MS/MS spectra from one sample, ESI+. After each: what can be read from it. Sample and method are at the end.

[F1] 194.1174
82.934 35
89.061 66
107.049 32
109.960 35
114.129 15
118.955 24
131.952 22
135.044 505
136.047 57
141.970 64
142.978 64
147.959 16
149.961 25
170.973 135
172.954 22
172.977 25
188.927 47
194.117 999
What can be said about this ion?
Ion formula C11H16NO2+; adduct and structure open. Confidence 0.99. tR 11.9 min.
Fragment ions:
194.117 = C11H16NO2+ precursor
135.044 = C8H7O2+
107.049 = C7H7O+

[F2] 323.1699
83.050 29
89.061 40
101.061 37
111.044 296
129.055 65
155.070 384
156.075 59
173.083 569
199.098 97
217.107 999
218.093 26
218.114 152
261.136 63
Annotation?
Ion formula C14H27O8+; adduct and structure open. Confidence 0.98. tR 11.8 min.
Fragment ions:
261.136 = C12H21O6+
217.107 = C10H17O5+
173.083 = C8H13O4+
129.055 = C6H9O3+
111.044 = C6H7O2+

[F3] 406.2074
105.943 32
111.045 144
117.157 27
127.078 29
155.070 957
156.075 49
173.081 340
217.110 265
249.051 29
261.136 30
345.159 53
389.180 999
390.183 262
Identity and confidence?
Ion formula C18H32NO9+; adduct and structure open. Confidence 0.99. tR 11.6 min.
Fragment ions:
389.180 = C18H29O9+
345.159 = C16H25O8+
173.081 = C8H13O4+
111.045 = C6H7O2+

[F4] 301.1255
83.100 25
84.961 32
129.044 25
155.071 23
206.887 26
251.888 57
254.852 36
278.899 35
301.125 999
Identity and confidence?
No annotation. tR 11.9 min.

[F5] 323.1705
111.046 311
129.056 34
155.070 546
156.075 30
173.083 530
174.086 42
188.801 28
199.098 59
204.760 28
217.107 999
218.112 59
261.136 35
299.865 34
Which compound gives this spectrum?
Ion formula C14H27O8+; adduct and structure open. Confidence 0.98. tR 11.7 min.
Fragment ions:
217.107 = C10H17O5+
111.046 = C6H7O2+

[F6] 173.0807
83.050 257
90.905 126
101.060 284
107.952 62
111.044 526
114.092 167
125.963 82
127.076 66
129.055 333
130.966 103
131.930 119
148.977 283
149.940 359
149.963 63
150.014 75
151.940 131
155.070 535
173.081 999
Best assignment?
Ion formula C8H13O4+; adduct and structure open. May be an in-source fragment. Confidence 0.99. tR 11.6 min.
Fragment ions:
173.081 = C8H13O4+ precursor
129.055 = C6H9O3+
127.076 = C7H11O2+
111.044 = C6H7O2+
101.060 = C5H9O2+
83.050 = C5H7O+

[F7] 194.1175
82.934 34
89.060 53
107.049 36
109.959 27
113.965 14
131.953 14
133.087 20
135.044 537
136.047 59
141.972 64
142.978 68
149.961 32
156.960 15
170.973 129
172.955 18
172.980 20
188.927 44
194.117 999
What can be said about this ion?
Ion formula C11H16NO2+; adduct and structure open. Confidence 0.99. tR 11.8 min.
Fragment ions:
194.117 = C11H16NO2+ precursor
135.044 = C8H7O2+
107.049 = C7H7O+

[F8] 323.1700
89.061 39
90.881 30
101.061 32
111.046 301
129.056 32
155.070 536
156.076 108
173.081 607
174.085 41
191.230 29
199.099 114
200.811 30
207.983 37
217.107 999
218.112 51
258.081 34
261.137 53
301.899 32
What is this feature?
Ion formula C14H27O8+; adduct and structure open. Class: Fatty Acyls. Confidence 0.98. tR 12.0 min.
Fragment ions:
217.107 = C10H17O5+
173.081 = C8H13O4+
111.046 = C6H7O2+

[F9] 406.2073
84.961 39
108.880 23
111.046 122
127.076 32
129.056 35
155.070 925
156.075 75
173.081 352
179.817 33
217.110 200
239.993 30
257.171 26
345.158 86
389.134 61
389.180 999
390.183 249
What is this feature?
Ion formula C18H32NO9+; adduct and structure open. Confidence 0.99. tR 11.5 min.
Fragment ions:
389.180 = C18H29O9+
345.158 = C16H25O8+
173.081 = C8H13O4+
111.046 = C6H7O2+

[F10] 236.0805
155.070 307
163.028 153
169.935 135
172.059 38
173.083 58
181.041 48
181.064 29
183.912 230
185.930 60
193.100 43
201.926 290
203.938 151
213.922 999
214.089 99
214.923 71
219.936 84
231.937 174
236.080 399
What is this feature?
Not annotated. tR 11.7 min.

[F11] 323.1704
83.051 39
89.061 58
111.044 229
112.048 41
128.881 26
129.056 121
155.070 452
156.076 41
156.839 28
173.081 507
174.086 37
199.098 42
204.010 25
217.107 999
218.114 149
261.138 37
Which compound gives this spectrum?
Ion formula C14H27O8+; adduct and structure open. Class: Fatty Acyls. Confidence 0.98. tR 11.5 min.
Fragment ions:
217.107 = C10H17O5+
173.081 = C8H13O4+
129.056 = C6H9O3+
111.044 = C6H7O2+
89.061 = C4H9O2+

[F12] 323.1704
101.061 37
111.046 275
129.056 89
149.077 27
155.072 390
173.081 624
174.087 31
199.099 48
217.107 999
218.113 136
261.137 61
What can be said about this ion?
Ion formula C14H27O8+; adduct and structure open. Class: Fatty Acyls. Confidence 0.98. tR 11.6 min.
Fragment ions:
217.107 = C10H17O5+
173.081 = C8H13O4+
129.056 = C6H9O3+
111.046 = C6H7O2+

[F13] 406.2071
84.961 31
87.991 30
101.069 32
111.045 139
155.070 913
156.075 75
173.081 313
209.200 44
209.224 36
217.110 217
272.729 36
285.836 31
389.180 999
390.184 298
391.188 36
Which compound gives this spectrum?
Ion formula C18H32NO9+; adduct and structure open. Confidence 0.99. tR 11.8 min.
Fragment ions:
389.180 = C18H29O9+
173.081 = C8H13O4+
111.045 = C6H7O2+

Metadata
Sample origin: Homo sapiens
MS platform: Q Exactive
Preparation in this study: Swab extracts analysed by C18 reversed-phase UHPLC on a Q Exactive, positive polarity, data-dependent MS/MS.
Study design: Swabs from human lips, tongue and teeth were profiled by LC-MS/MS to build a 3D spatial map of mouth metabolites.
Material: mouth swab
Method: C18 RP-UHPLC, Q Exactive, positive mode
Title: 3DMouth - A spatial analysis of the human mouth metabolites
Keywords: Human, Swab, Mouth, Teeth
